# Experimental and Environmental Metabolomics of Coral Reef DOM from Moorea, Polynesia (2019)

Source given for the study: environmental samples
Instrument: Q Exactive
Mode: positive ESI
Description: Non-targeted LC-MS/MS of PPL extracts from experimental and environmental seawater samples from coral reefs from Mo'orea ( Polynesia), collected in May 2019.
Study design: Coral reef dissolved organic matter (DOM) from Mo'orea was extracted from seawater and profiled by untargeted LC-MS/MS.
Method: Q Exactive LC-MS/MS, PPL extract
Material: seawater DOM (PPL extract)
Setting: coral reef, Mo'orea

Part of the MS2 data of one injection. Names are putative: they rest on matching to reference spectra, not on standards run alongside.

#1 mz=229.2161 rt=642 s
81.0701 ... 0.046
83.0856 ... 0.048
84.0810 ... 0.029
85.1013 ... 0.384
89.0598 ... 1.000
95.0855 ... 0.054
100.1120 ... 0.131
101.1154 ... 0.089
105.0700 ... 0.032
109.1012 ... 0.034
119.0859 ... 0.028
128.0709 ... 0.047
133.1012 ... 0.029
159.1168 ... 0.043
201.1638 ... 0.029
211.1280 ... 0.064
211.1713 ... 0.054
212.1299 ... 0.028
C14H29O2+; most likely C14H28O2 as [M+H]+. No structure assigned. Estimated probability 0.96.
Structure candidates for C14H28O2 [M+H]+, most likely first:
  Decyl butyrate, CCCCCCCCCCOC(=O)CCC: 0.09
  Decyl isobutyrate, CCCCCCCCCCOC(=O)C(C)C: 0.07
  something else: 0.84

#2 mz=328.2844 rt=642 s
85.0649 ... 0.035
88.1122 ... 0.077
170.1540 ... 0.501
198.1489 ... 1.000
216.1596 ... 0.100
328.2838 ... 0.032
C19H38NO3+; most likely C19H37NO3 as [M+H]+. No structure assigned. Estimated probability 0.99.
Structure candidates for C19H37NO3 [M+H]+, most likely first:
  CCCCCCCCOC(=O)CCCCC(=O)NCCCCC (in silico): 0.20
  something else: 0.80

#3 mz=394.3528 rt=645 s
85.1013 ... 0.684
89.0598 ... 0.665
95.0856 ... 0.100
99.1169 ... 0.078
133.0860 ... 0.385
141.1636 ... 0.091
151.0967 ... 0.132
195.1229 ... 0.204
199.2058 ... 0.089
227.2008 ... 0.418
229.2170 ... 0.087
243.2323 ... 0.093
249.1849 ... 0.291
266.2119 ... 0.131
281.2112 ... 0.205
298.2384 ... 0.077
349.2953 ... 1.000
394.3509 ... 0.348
C21H48NO5+; most likely C21H44O5 as [M+NH4]+. No structure assigned. Estimated probability 0.91.

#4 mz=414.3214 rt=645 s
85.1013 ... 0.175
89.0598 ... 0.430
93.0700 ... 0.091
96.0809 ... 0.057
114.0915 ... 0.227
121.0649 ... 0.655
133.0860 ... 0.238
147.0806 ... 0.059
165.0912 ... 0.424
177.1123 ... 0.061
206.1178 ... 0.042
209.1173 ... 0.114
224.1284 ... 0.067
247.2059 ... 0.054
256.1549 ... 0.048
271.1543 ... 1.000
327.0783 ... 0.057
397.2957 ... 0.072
The ion is C23H44NO5+. Estimated probability 1.00.

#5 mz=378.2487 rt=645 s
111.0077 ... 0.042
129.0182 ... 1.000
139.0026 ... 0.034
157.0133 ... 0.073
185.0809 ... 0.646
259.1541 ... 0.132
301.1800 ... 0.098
[M+NH4]+ of Tributyl citrate (C18H32O7); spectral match. CCCCOC(=O)CC(O)(CC(=O)OCCCC)C(=O)OCCCC

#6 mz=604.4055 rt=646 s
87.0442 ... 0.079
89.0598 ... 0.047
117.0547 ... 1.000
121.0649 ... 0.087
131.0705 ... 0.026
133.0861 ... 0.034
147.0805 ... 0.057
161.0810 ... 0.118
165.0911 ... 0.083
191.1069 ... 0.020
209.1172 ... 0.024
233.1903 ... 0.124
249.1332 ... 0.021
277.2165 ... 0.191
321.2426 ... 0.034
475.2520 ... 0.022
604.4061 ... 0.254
C31H58NO10+; most likely C31H54O10 as [M+NH4]+. No structure assigned. Estimated probability 0.98.
Structure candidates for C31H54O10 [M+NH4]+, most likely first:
  COC(=O)COCCOCCOCCOCCOCCOCCOCCOc1ccc(C(C)(C)CC(C)(C)C)cc1 (in silico): 0.17
  CCCCCCCCc1ccc(OCCOCCOCCOCCOCCOCCOCCOCC(=O)OC)cc1: 0.10
  something else: 0.73

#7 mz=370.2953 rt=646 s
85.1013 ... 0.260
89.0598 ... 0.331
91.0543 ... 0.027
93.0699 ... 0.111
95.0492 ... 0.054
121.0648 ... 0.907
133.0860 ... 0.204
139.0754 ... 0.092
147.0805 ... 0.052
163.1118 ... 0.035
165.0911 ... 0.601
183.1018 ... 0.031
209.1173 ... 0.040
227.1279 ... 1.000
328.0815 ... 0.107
C21H40NO4+; most likely C21H36O4 as [M+NH4]+. No structure assigned. Estimated probability 0.99.
Structure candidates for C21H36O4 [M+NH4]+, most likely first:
  CCCCCCC(C)(C)c1ccc(OCCOCCOCCO)cc1: 0.29
  something else: 0.71

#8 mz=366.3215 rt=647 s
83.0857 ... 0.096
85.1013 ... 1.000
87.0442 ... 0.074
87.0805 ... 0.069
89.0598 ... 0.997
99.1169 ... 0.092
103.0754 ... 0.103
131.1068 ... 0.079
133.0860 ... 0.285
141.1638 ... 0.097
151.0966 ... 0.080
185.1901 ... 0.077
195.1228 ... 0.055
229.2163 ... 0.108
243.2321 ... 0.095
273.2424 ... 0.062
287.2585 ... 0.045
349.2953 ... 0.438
Fragment formulas: 349.2953 C19H41O5+, 85.1013 C6H13+. C19H44NO5+; most likely C19H40O5 as [M+NH4]+. No structure assigned. Estimated probability 0.99.

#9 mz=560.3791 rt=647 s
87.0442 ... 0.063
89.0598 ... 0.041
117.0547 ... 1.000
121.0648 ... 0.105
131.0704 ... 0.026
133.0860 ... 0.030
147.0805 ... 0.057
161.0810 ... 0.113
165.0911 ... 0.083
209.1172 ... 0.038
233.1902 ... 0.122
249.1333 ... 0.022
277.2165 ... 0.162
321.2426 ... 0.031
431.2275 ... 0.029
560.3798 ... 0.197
C29H54NO9+; most likely C29H50O9 as [M+NH4]+. No structure assigned. Estimated probability 0.99.
Structure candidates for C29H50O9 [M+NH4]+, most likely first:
  COC(=O)COCCOCCOCCOCCOCCOCCOc1ccc(C(C)(C)CC(C)(C)C)cc1 (in silico): 0.22
  CCCCCCCCc1ccc(OCCOCCOCCOCCOCCOCCOCC(=O)OC)cc1: 0.04
  something else: 0.74

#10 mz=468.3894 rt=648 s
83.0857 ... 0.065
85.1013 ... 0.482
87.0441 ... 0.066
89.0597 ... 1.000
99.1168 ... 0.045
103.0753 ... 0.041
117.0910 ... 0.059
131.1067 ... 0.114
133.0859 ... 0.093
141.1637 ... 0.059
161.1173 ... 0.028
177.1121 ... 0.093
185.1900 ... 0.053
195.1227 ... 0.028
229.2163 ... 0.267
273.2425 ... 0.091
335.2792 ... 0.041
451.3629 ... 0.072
Fragments: 451.3629 C24H51O7+, 229.2163 C14H29O2+, 131.1067 C7H15O2+, 87.0441 C4H7O2+, 85.1013 C6H13+, 83.0857 C6H11+. C24H54NO7+; most likely C24H50O7 as [M+NH4]+. No structure assigned. Class: Organooxygen compounds. Estimated probability 0.99.

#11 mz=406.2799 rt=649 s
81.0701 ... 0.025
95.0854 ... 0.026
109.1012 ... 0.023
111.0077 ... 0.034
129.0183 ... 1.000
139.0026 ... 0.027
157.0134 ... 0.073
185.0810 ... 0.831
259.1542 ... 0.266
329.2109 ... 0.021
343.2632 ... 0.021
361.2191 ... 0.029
C20H40NO7+; most likely C20H36O7 as [M+NH4]+. No structure assigned. Class: Carboxylic acids and derivatives. Estimated probability 0.99.
Structure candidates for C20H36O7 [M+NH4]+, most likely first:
  CCCCCCOC(=O)C(O)(CC(=O)OCCCC)CC(=O)OCCCC: 0.28
  CCCCCCOC(=O)CC(O)(CC(=O)OCCCC)C(=O)OCCCC (in silico): 0.15
  tributyl 2-ethoxypropane-1,2,3-tricarboxylate, CCCCOC(=O)CC(CC(=O)OCCCC)(OCC)C(=O)OCCCC: 0.04
  something else: 0.53

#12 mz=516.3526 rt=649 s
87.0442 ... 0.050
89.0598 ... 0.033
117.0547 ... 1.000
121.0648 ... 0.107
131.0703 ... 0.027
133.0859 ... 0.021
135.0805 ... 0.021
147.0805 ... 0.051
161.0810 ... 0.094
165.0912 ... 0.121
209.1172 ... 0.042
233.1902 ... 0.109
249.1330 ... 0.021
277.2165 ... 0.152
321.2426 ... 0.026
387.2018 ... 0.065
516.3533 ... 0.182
C27H50NO8+; most likely C27H46O8 as [M+NH4]+. No structure assigned. Estimated probability 1.00.
Structure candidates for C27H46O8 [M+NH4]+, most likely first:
  COC(=O)COCCOCCOCCOCCOCCOc1ccc(C(C)(C)CC(C)(C)C)cc1 (in silico): 0.23
  something else: 0.77

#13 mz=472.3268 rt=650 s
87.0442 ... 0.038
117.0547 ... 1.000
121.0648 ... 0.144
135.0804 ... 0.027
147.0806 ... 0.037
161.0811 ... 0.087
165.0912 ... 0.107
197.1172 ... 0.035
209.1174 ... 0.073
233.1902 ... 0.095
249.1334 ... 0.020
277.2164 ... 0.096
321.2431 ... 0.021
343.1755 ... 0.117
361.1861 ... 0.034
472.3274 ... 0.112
Peaks explained: 121.0648 C8H9O+, 117.0547 C5H9O3+. C25H46NO7+; most likely C25H42O7 as [M+NH4]+. No structure assigned. Estimated probability 0.99.
Structure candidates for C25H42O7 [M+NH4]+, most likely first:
  COC(=O)COCCOCCOCCOCCOc1ccc(C(C)(C)CC(C)(C)C)cc1 (in silico): 0.21
  CCCCCCCCc1ccc(OCCOCCOCCOCCOCC(=O)OC)cc1: 0.04
  something else: 0.75

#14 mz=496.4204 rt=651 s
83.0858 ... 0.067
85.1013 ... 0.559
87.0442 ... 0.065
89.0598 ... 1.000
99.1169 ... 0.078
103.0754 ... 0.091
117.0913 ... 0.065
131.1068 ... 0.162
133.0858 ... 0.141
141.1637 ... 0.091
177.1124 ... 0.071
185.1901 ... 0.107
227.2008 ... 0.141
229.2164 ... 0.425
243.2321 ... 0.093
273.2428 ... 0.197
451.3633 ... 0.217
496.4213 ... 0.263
Fragment formulas: 451.3633 C24H51O7+, 229.2164 C14H29O2+, 131.1068 C7H15O2+, 85.1013 C6H13+. C26H58NO7+; most likely C26H54O7 as [M+NH4]+. No structure assigned. Class: Organooxygen compounds. Estimated probability 0.96.

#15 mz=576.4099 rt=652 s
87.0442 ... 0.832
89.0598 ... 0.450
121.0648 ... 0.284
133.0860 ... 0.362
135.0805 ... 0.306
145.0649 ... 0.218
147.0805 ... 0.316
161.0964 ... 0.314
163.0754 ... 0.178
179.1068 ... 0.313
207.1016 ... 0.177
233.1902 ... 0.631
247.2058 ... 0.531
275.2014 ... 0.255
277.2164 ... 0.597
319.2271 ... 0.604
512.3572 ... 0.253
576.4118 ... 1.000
The ion is C30H58NO9+. Estimated probability 0.91.

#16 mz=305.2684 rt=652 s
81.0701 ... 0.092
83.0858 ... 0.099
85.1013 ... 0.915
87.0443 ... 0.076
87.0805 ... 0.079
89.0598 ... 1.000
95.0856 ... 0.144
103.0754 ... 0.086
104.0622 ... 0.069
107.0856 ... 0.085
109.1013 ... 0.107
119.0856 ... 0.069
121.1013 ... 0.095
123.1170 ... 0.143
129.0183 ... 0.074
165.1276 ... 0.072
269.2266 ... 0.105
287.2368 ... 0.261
C17H37O4+; most likely C17H36O4 as [M+H]+. No structure assigned. Class: Organooxygen compounds. Estimated probability 0.97.

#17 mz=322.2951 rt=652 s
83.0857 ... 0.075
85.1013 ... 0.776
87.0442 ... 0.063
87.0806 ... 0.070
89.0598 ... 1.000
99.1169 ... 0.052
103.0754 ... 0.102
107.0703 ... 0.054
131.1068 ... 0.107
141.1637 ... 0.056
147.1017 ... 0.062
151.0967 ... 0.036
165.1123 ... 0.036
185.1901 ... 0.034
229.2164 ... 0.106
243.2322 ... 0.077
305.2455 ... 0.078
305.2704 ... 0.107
Peaks explained: 229.2164 C14H29O2+, 131.1068 C7H15O2+, 85.1013 C6H13+. C17H40NO4+; most likely C17H36O4 as [M+NH4]+. No structure assigned. Estimated probability 0.97.
Structure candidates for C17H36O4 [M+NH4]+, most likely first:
  CCCCCCCCCCOCCOCCOCC(C)O (in silico): 0.16
  something else: 0.84

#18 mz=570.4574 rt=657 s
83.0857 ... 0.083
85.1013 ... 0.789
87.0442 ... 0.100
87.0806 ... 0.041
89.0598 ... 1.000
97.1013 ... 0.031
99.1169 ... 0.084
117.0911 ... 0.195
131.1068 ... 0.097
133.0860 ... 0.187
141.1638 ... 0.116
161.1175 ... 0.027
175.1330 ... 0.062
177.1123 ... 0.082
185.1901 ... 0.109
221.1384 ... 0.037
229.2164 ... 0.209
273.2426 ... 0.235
C29H64NO9+; most likely C29H60O9 as [M+NH4]+. No structure assigned. Estimated probability 1.00.

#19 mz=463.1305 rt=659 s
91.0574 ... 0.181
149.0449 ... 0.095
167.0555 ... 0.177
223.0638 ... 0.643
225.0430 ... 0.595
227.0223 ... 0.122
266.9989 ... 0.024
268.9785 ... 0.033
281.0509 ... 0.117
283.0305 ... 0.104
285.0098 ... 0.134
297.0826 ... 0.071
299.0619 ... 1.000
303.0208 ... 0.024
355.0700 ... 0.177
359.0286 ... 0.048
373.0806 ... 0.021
Level 2: C23H25F3N2O5S | [M+H-2H2O]+ | C1C(C)N(S(=O)(=O)c2cccc3c2CC(C(=O)O)C3)C(C)CN1c1ccc(OC(F)(F)F)cc1

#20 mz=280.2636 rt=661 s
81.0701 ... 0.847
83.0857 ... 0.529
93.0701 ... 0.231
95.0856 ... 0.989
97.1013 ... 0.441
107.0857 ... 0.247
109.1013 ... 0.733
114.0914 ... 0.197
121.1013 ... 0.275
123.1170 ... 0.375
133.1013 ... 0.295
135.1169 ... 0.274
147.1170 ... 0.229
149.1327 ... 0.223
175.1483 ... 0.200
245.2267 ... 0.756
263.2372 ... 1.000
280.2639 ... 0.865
The ion is C18H34NO+. Class: Fatty Acyls. Estimated probability 0.99.

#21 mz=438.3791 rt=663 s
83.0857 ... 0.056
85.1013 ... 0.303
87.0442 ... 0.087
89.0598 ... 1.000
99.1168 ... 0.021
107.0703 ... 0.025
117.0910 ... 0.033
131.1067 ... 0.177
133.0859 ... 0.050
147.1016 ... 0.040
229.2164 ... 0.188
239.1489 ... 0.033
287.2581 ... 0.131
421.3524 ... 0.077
Main product ions: 229.2164 C14H29O2+, 85.1013 C6H13+. C23H52NO6+; most likely C23H48O6 as [M+NH4]+. No structure assigned. Class: Organooxygen compounds. Estimated probability 0.95.

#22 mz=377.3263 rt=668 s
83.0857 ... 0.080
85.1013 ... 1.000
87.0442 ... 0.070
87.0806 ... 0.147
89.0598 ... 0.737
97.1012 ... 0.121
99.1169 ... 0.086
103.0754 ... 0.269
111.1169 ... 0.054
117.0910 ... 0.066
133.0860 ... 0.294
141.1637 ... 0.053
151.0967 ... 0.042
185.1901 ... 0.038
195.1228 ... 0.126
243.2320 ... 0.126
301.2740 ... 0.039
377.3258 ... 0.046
Assigned ions: 243.2320 C15H31O2+, 103.0754 C5H11O2+, 87.0806 C5H11O+, 85.1013 C6H13+. C21H45O5+; most likely C21H44O5 as [M+H]+. No structure assigned. Class: Organooxygen compounds. Estimated probability 1.00.

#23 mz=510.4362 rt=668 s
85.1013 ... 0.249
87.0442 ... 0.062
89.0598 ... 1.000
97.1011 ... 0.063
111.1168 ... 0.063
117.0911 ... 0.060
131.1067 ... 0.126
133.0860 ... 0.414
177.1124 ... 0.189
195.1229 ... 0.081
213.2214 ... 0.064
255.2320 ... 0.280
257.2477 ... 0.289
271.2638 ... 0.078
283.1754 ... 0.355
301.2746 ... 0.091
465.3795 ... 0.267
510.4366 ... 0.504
C27H60NO7+; most likely C27H56O7 as [M+NH4]+. No structure assigned. Class: Organooxygen compounds. Estimated probability 0.95.
Structure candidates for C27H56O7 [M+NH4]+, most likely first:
  CCCCCCCCCCCCCCCOCCOCCOCCOCCOCCOCCO: 0.46
  something else: 0.54

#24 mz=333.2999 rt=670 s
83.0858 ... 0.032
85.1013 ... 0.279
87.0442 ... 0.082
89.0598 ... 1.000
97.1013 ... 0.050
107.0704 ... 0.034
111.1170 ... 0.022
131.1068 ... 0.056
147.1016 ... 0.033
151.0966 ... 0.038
Main product ions: 87.0442 C4H7O2+, 85.1013 C6H13+. The ion is C19H41O4+. May be an in-source fragment. Estimated probability 0.99.

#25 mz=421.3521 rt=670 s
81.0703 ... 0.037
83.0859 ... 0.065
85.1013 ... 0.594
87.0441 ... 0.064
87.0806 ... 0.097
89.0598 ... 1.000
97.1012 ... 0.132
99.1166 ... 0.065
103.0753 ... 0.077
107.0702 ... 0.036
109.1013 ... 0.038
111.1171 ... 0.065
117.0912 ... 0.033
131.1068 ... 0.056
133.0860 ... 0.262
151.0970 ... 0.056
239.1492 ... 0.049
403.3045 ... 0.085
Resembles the [M+H]+ spectrum of Laureth-5 (CCCCCCCCCCCCOCCOCCOCCOCCOCCO, m/z 407.3367); the precursor differs by +CH2. So [M+H]+ of C23H48O6. Treat the relationship as a lead only.

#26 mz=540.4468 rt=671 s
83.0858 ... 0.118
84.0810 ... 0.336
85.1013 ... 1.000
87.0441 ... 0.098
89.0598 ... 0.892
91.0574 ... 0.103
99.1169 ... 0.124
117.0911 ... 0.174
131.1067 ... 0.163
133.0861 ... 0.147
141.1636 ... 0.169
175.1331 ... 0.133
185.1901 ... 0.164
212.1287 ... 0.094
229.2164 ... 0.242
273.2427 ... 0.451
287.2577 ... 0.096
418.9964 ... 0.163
Fragments: 273.2427 C16H33O3+, 85.1013 C6H13+. The ion is C28H62NO8+. Estimated probability 0.97.

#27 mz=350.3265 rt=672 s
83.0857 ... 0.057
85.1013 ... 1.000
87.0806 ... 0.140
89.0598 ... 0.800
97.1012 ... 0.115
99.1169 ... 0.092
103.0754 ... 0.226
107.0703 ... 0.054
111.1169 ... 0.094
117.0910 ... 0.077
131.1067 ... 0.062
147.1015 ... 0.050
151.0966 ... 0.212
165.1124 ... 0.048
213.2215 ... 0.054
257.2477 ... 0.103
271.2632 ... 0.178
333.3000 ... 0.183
Fragments: 103.0754 C5H11O2+, 85.1013 C6H13+. C19H44NO4+; most likely C19H40O4 as [M+NH4]+. No structure assigned. Estimated probability 0.95.
Structure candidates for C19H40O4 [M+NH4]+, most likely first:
  2-[2-(2-tridecoxyethoxy)ethoxy]ethanol, CCCCCCCCCCCCCOCCOCCOCCO: 0.46
  2-[2-[2-(11-methyldodecoxy)ethoxy]ethoxy]ethanol, CC(C)CCCCCCCCCCOCCOCCOCCO: 0.05
  CCCCCCCCCCCCOCCCOCCOCCO (in silico): 0.03
  something else: 0.46

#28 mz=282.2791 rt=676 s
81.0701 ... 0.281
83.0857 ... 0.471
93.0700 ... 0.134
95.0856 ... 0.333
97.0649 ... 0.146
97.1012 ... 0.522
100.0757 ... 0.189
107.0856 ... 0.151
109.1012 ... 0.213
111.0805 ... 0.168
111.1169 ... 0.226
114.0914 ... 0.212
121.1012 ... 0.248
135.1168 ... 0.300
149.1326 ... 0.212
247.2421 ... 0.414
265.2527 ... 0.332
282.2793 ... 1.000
The ion is C18H36NO+. Estimated probability 1.00.

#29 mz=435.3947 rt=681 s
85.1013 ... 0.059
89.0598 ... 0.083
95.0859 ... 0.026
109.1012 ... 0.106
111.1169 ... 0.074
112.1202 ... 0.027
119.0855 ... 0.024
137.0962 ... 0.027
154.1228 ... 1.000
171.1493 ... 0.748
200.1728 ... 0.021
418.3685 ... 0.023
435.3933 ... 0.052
Fragment formulas: 171.1493 C9H19N2O+, 154.1228 C9H16NO+, 109.1012 C8H13+. The ion is C27H51N2O2+. Estimated probability 1.00.
